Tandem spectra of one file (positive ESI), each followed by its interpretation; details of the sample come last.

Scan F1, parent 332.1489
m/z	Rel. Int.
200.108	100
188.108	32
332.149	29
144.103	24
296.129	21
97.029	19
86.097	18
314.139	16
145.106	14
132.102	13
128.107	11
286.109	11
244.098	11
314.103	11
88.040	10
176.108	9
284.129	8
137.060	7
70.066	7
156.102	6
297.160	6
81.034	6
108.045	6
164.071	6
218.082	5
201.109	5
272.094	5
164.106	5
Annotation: The ion is C18H22NO5+. (p = 1.00). RT 584 s.

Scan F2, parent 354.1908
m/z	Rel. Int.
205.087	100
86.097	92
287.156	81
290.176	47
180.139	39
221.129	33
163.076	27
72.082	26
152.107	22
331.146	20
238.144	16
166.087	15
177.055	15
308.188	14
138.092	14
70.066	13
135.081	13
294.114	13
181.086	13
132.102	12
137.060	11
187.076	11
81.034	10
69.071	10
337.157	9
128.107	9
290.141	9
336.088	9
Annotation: Likely formula C18H27NO6 ([M+H]+, ion C18H28NO6+). Class: Carboxylic acids and derivatives. (p = 0.96). RT 582 s.

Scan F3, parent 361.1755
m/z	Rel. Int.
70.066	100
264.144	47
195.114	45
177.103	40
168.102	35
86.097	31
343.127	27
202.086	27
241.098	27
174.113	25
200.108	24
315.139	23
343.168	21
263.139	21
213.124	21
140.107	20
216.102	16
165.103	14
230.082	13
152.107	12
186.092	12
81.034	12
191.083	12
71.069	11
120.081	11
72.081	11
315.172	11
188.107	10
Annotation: Likely formula C19H24N2O5 ([M+H]+, ion C19H25N2O5+). (p = 0.94). RT 580 s.

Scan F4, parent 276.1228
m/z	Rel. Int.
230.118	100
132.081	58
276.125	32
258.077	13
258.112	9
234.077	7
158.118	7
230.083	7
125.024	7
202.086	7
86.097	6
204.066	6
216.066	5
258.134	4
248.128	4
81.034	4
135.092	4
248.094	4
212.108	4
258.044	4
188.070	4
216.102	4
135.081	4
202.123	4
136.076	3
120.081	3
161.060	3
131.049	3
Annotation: The ion is C15H18NO4+. (p = 1.00). RT 577 s.

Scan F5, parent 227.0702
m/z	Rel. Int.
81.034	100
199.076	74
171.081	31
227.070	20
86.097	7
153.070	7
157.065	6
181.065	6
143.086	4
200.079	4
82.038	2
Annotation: The ion is C14H11O3+. (p = 1.00). RT 570 s.

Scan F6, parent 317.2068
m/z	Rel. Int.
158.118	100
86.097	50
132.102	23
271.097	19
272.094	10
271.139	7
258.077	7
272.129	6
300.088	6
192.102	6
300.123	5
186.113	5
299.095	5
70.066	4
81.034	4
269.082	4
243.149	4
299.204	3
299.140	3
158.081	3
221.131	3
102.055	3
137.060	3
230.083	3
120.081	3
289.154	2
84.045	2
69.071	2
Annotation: Likely formula C15H28N2O5 ([M+H]+, ion C15H29N2O5+). (p = 0.99). RT 573 s.

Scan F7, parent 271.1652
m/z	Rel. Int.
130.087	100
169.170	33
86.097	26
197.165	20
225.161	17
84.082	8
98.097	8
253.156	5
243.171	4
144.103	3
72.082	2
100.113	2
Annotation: Likely formula C13H22N2O4 ([M+H]+, ion C13H23N2O4+). Class: Carboxylic acids and derivatives. (p = 0.99). RT 581 s.

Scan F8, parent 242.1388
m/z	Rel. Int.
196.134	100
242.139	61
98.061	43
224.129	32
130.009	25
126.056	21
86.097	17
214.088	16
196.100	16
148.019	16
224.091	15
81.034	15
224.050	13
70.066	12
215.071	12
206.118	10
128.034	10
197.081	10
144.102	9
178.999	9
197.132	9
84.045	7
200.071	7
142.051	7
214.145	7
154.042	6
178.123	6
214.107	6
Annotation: Likely formula C12H19NO4 ([M+H]+, ion C12H20NO4+). (p = 0.84). RT 583 s.

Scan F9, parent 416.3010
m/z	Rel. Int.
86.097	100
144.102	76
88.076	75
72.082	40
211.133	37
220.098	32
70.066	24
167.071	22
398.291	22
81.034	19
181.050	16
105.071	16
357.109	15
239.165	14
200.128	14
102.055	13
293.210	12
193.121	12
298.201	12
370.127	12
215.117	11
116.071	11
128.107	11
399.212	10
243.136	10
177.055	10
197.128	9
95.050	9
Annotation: Likely formula C22H41NO6 ([M+H]+, ion C22H42NO6+). (p = 0.83). RT 582 s.

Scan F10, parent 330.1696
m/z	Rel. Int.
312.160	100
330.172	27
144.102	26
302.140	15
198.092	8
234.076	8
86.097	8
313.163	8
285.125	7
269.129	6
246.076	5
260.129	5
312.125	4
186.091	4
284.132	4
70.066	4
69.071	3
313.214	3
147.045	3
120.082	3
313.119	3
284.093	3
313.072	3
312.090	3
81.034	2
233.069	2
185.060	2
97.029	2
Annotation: Likely formula C19H23NO4 ([M+H]+, ion C19H24NO4+). (p = 0.84). RT 584 s.

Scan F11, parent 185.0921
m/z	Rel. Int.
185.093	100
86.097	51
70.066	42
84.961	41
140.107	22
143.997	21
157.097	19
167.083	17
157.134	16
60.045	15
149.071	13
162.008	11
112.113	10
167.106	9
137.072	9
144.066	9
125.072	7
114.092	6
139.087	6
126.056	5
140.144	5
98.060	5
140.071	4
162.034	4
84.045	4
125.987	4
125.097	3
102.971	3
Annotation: The ion is C8H13N2O3+. (p = 0.91). RT 569 s.

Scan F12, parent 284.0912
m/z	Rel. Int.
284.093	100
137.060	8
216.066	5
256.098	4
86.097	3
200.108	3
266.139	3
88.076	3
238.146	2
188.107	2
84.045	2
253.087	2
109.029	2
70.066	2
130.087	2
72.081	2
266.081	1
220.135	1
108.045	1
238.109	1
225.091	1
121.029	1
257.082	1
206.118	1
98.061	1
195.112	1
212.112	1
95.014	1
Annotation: Tentative composition C16H14NO4+. (p = 0.72). RT 583 s.

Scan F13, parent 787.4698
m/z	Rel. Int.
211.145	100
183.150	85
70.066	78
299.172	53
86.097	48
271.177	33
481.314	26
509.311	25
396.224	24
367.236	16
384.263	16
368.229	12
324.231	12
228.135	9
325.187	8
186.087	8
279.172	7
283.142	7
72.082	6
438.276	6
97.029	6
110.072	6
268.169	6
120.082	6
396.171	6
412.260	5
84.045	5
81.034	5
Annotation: Likely formula C39H62N8O9 ([M+H]+, ion C39H63N8O9+). (p = 0.95). RT 571 s.

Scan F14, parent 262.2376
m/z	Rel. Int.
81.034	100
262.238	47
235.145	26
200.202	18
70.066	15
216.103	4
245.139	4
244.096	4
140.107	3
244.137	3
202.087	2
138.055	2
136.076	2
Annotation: The ion is C14H32NO3+. (p = 0.96). RT 569 s.

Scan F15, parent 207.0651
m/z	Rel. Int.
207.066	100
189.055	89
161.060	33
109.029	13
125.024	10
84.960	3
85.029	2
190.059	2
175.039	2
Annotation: Likely formula C11H10O4 ([M+H]+, ion C11H11O4+). (p = 0.74). RT 573 s.

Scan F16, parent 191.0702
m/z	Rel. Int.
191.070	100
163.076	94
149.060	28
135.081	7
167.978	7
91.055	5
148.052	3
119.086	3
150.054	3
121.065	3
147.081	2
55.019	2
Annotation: The ion is C11H11O3+. (p = 1.00). RT 580 s.

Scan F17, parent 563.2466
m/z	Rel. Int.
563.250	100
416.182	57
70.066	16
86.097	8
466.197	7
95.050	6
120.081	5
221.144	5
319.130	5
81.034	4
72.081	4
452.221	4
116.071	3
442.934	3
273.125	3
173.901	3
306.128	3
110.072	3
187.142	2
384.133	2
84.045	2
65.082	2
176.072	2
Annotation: Likely formula C28H36N4O7 ([M+Na]+, ion C28H36N4NaO7+). (p = 0.95). RT 570 s.

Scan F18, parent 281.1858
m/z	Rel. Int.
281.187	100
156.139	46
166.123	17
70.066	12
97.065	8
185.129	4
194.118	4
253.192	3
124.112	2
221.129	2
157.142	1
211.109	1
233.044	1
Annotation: Likely formula C15H24N2O3 ([M+H]+, ion C15H25N2O3+). (p = 0.74). RT 578 s.

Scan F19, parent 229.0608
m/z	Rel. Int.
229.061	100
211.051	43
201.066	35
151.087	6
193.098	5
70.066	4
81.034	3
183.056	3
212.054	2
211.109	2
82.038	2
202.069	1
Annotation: Likely formula C12H8N2O3 ([M+H]+, ion C12H9N2O3+). (p = 0.98). RT 568 s.

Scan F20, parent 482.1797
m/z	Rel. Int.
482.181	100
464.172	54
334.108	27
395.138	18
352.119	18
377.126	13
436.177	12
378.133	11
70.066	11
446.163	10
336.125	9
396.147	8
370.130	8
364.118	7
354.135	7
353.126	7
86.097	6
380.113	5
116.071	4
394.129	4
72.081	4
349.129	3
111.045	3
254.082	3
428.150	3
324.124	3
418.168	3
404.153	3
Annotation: The ion is C26H28NO8+. (p = 0.92). RT 571 s.

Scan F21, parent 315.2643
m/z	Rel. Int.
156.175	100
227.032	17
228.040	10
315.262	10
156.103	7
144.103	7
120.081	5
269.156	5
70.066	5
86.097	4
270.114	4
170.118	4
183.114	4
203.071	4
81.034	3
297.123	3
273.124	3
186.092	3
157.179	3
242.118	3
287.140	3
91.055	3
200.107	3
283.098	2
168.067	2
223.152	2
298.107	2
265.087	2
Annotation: Likely formula C17H34N2O3 ([M+H]+, ion C17H35N2O3+). Class: Carboxylic acids and derivatives. (p = 0.97). RT 583 s.

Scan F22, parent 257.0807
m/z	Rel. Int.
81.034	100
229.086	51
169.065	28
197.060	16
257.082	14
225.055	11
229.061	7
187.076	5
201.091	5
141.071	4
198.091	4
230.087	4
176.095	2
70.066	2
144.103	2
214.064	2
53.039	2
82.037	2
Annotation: The ion is C15H13O4+. (p = 1.00). RT 568 s.

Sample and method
Source given for the study: cereal vinegar sediment (food)
Acquired on: Q Exactive HF-X
Extract: 80% methanol
Material: cereal vinegar sediment
Method: positive mode, HSS T3, Q Exactive HF-X
Dataset: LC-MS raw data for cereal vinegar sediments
Tags: cereal vinegar sediment, LC-MS
